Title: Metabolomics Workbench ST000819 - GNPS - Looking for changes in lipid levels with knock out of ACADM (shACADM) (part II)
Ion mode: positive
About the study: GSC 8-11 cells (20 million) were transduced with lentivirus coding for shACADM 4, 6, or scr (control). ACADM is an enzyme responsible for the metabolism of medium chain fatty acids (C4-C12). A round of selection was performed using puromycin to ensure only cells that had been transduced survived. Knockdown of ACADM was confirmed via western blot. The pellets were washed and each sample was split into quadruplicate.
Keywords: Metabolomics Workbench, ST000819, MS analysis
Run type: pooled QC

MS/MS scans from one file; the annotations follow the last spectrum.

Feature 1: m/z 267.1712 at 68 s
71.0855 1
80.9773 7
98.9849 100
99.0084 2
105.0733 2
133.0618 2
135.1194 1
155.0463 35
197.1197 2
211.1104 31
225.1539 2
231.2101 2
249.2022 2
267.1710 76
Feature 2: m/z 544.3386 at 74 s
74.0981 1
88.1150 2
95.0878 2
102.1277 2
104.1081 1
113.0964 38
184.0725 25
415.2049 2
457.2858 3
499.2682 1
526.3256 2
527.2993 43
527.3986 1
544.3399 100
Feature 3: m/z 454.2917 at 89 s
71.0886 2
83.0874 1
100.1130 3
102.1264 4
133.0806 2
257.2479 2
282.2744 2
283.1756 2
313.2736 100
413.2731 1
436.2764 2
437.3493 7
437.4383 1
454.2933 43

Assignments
1 (267.1712): Tributyl phosphate, CCCCOP(=O)(OCCCC)OCCCC; C12H27O4P, [M+H]+. No standard was run. Class: Organic phosphoric acids and derivatives.
Assigned peaks: 267.1710 = C12H28O4P+ (precursor); 211.1104 = C8H20O4P+ (C4H8 lost); 155.0463 = C4H12O4P+ (C8H16 lost); 98.9849 = H4O4P+ (C12H24 lost)
Ranked candidates for C12H27O4P [M+H]+: Tributyl phosphate, CCCCOP(=O)(OCCCC)OCCCC (0.92); something else (0.08)
2 (544.3386): LPC 20:4, C28H50NO7P, [M+H]+; lysophosphatidylcholine by its class-specific fragments.
Assigned peaks: 544.3399 = C28H51NO7P+ (precursor); 184.0725 = C5H15NO4P+; 113.0964 = C7H13O+; 102.1277 = C6H16N+
3 (454.2917): Lipid: LPE 16:0 (C21H44NO7P, [M+H]+).
Assigned peaks: 454.2933 = C21H45NO7P+ (precursor); 313.2736 = C19H37O3+ (C2H8NO4P lost)
